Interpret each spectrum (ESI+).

{"spectrum": "S1", "precursor_mz": 315.1953, "precursor_charge": "1+", "data": [[79.0547, 21, "C6H7+"], [91.0546, 19, "C7H7+"], [117.0701, 36, "C9H9+ loss of C11H18O3"], [129.0700, 72, "C10H9+ loss of C10H18O3"], [131.0856, 35, "C10H11+ loss of C10H16O3"], [143.0857, 29, "C11H11+ loss of C9H16O3"], [155.0854, 48, "C12H11+ loss of C8H16O3"], [157.1012, 51, "C12H13+ loss of C8H14O3"], [169.1012, 24, "C13H13+ loss of C7H14O3"], [181.1010, 48, "C14H13+ loss of C6H14O3"], [183.1167, 21, "C14H15+ loss of C6H12O3"], [195.1165, 34, "C15H15+ loss of C5H12O3"], [197.1330, 22, "C15H17+ loss of C5H10O3"], [213.1273, 26, "C15H17O+ loss of C5H10O2"], [221.1326, 22, "C17H17+ loss of C3H10O3"], [223.1480, 72, "C17H19+ loss of C3H8O3"], [241.1586, 39, "C17H21O+ loss of C3H6O2"], [249.1483, 100, "C15H21O3+ loss of C5H6"], [257.1534, 24, "C17H21O2+ loss of C3H6O"], [279.1742, 38, "C20H23O+ loss of 2 H2O"], [297.1848, 81, "C20H25O2+ loss of H2O"], [315.1948, 100, "C20H27O3+ (precursor)"]]}
Assignment: Composition C20H27O3+; not identified further. Eluted at 5.0 min.

{"spectrum": "S2", "precursor_mz": 315.1951, "precursor_charge": "1+", "data": [[81.0706, 17, "C6H9+"], [91.0544, 13, "C7H7+"], [93.0706, 17, "C7H9+"], [105.0704, 24, "C8H9+"], [107.0859, 14, "C8H11+"], [109.1016, 22, "C8H13+"], [117.0703, 20, "C9H9+ loss of C11H18O3"], [119.0860, 24, "C9H11+ loss of C11H16O3"], [123.1171, 13], [131.0860, 18, "C10H11+ loss of C10H16O3"], [143.0860, 17, "C11H11+ loss of C9H16O3"], [145.1011, 16, "C11H13+ loss of C9H14O3"], [157.1015, 18, "C12H13+ loss of C8H14O3"], [169.1011, 15, "C13H13+ loss of C7H14O3"], [171.1170, 16, "C13H15+ loss of C7H12O3"], [195.1174, 17, "C15H15+ loss of C5H12O3"], [211.1490, 13, "C16H19+ loss of C4H8O3"], [251.1800, 23, "C19H23+ loss of CH2O2 + H2O"], [269.1911, 24], [279.1755, 24, "C20H23O+ loss of 2 H2O"], [297.1846, 80, "C20H25O2+ loss of H2O"], [315.1940, 100, "C20H27O3+ (precursor)"]]}
Assignment: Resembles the [M+H-H2O]+ spectrum of Gitoxigenin (CC12CCC(O)CC1CCC1C2CCC2(C)C(C3=CC(=O)OC3)C(O)CC12O, m/z 373.2373); the precursor differs by -C3H6O. That gives C20H27O3+. The scaffold is a hypothesis. Eluted at 5.1 min.

{"spectrum": "S3", "precursor_mz": 275.2006, "precursor_charge": "1+", "data": [[79.0551, 11, "C6H7+ loss of C12H20O2"], [81.0705, 18, "C6H9+ loss of C12H18O2"], [91.0548, 27, "C7H7+ loss of C11H20O2"], [93.0704, 12, "C7H9+ loss of C11H18O2"], [95.0863, 13, "C7H11+ loss of C11H16O2"], [105.0703, 40, "C8H9+ loss of C10H18O2"], [107.0858, 12, "C8H11+ loss of C10H16O2"], [109.1015, 8, "C8H13+ loss of C10H14O2"], [117.0700, 7, "C9H9+ loss of C9H18O2"], [119.0858, 41, "C9H11+ loss of C9H16O2"], [121.1015, 11, "C9H13+ loss of C9H14O2"], [131.0858, 17, "C10H11+ loss of C8H16O2"], [133.1013, 54, "C10H13+ loss of C8H14O2"], [145.1013, 19, "C11H13+ loss of C7H14O2"], [147.1169, 21, "C11H15+ loss of C7H12O2"], [159.1171, 16, "C12H15+ loss of C6H12O2"], [161.1326, 10, "C12H17+ loss of C6H10O2"], [171.1170, 7, "C13H15+ loss of C5H12O2"], [173.1332, 8, "C13H17+ loss of C5H10O2"], [239.1789, 9, "C18H23+ loss of 2 H2O"], [257.1906, 12, "C18H25O+ loss of H2O"], [275.2006, 100, "C18H27O2+ (precursor)"]]}
Assignment: Composition C18H27O2+; not identified further. Likely class: Fatty Acyls. Eluted at 5.3 min.

{"spectrum": "S4", "precursor_mz": 329.1747, "precursor_charge": "1+", "data": [[81.0705, 19, "C6H9+"], [109.1014, 19, "C8H13+"], [119.0857, 17, "C9H11+"], [121.1014, 18, "C9H13+"], [131.0856, 23, "C10H11+ loss of C10H14O4"], [169.1011, 16, "C13H13+ loss of C7H12O4"], [173.1325, 21, "C13H17+ loss of C7H8O4"], [181.1011, 37, "C14H13+ loss of C6H12O4"], [197.0959, 20, "C14H13O+ loss of C6H12O3"], [199.1117, 33, "C14H15O+ loss of C6H10O3"], [209.0961, 20, "C15H13O+ loss of C5H12O3"], [227.1066, 48, "C15H15O2+ loss of C5H10O2"], [237.1637, 18, "C18H21+ loss of C2H4O4"], [247.0962, 25, "C14H15O4+ loss of C6H10"], [247.1479, 16, "C19H19+ loss of CH6O4"], [255.1015, 27, "C16H15O3+ loss of C4H10O"], [265.1586, 37, "C19H21O+ loss of CH2O2 + H2O"], [273.1120, 65, "C16H17O4+ loss of C4H8"], [283.1689, 48, "C19H23O2+ loss of CH2O2"], [293.1535, 52, "C20H21O2+ loss of 2 H2O"], [311.1639, 82, "C20H23O3+ loss of H2O"], [329.1745, 100, "C20H25O4+ (precursor)"]]}
Assignment: Composition C20H25O4+; not identified further. Eluted at 5.3 min.

{"spectrum": "S5", "precursor_mz": 311.1641, "precursor_charge": "1+", "data": [[81.0704, 14, "C6H9+"], [105.0702, 17, "C8H9+"], [119.0858, 14, "C9H11+ loss of C11H12O3"], [121.1014, 55, "C9H13+ loss of C11H10O3"], [129.0699, 15, "C10H9+ loss of C10H14O3"], [141.0699, 14, "C11H9+ loss of C9H14O3"], [143.0855, 17, "C11H11+ loss of C9H12O3"], [155.0854, 18, "C12H11+ loss of C8H12O3"], [167.0855, 16, "C13H11+ loss of C7H12O3"], [169.1012, 13, "C13H13+ loss of C7H10O3"], [181.1011, 35, "C14H13+ loss of C6H10O3"], [195.1170, 18, "C15H15+ loss of C5H8O3"], [209.0960, 24, "C15H13O+ loss of C5H10O2"], [223.1118, 16, "C16H15O+ loss of C4H8O2"], [237.0910, 17, "C16H13O2+ loss of C4H10O"], [237.1636, 22, "C18H21+ loss of C2H2O3"], [247.1481, 26, "C19H19+ loss of CH2O2 + H2O"], [265.1587, 54, "C19H21O+ loss of CH2O2"], [275.1433, 14, "C20H19O+ loss of 2 H2O"], [283.1695, 17, "C19H23O2+ loss of CO"], [293.1534, 68, "C20H21O2+ loss of H2O"], [311.1638, 100, "C20H23O3+ (precursor)"]]}
Assignment: Composition C20H23O3+; not identified further. Eluted at 5.3 min.

{"spectrum": "S6", "precursor_mz": 568.3397, "precursor_charge": "1+", "data": [[86.0969, 22, "C5H12N+"], [104.1073, 83, "C5H14NO+"], [125.0001, 9, "C2H6O4P+"], [184.0732, 100, "C5H15NO4P+"], [550.3271, 5], [568.3384, 14, "C30H51NO7P+ (precursor)"]]}
Assignment: Level 3: LPC 22:6 | C30H50NO7P | [M+H]+. Eluted at 5.5 min.

{"spectrum": "S7", "precursor_mz": 353.2682, "precursor_charge": "1+", "data": [[79.0549, 27, "C6H7+"], [81.0705, 79, "C6H9+"], [93.0704, 41, "C7H9+"], [95.0860, 68, "C7H11+"], [107.0859, 39, "C8H11+"], [109.1016, 52, "C8H13+"], [121.1012, 45, "C9H13+"], [123.1171, 31, "C9H15+"], [131.0858, 22, "C10H11+"], [133.1013, 18, "C10H13+"], [135.1170, 30, "C10H15+"], [145.1010, 23, "C11H13+"], [149.1325, 38, "C11H17+"], [159.1167, 19, "C12H15+ loss of C9H22O4"], [161.1323, 23, "C12H17+ loss of C9H20O4"], [163.1483, 18, "C12H19+ loss of C9H18O4"], [173.1327, 30, "C13H17+ loss of C8H20O4"], [187.1485, 18, "C14H19+ loss of C7H18O4"], [243.2106, 41, "C18H27+ loss of C3H10O4"], [261.2213, 100, "C18H29O+ loss of C3H8O3"], [335.2589, 18, "C21H35O3+ loss of H2O"], [353.2670, 21, "C21H37O4+ (precursor)"]]}
Assignment: Composition C21H37O4+; not identified further. Likely class: Fatty Acyls. Eluted at 5.6 min.

{"spectrum": "S8", "precursor_mz": 331.1903, "precursor_charge": "1+", "data": [[81.0704, 19, "C6H9+"], [93.0703, 34, "C7H9+"], [95.0860, 53, "C7H11+"], [105.0702, 23, "C8H9+"], [107.0858, 32, "C8H11+"], [109.1015, 21, "C8H13+"], [119.0857, 46, "C9H11+"], [121.1013, 21, "C9H13+"], [133.1012, 32, "C10H13+ loss of C10H14O4"], [135.1168, 55, "C10H15+ loss of C10H12O4"], [145.1011, 21, "C11H13+ loss of C9H14O4"], [147.1168, 19, "C11H15+ loss of C9H12O4"], [175.1481, 42], [183.1168, 20, "C14H15+ loss of C6H12O4"], [185.1324, 29, "C14H17+ loss of C6H10O4"], [239.1792, 30], [249.1638, 21, "C19H21+ loss of CH6O4"], [267.1741, 51, "C19H23O+ loss of CH2O2 + H2O"], [277.1584, 22, "C20H21O+ loss of 3 H2O"], [285.1846, 33], [295.1690, 100, "C20H23O2+ loss of 2 H2O"], [313.1795, 72, "C20H25O3+ loss of H2O"]]}
Assignment: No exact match. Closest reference: Gitoxigenin, CC12CCC(O)CC1CCC1C2CCC2(C)C(C3=CC(=O)OC3)C(O)CC12O ([M+H-H2O]+ 373.2373), shifted by -42.0470 (-C3H6). That gives C20H27O4+. The formula is firmer than the structure. Eluted at 5.7 min.

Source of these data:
Organism: Stachytarpheta cayennensis
Mass spectrometer: Q Exactive
Preparation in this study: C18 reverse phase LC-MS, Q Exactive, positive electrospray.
Extract: methanol-water (4:1)
Latitude and longitude as deposited: 21.64 N, 158.07 W
Material: plant
Method: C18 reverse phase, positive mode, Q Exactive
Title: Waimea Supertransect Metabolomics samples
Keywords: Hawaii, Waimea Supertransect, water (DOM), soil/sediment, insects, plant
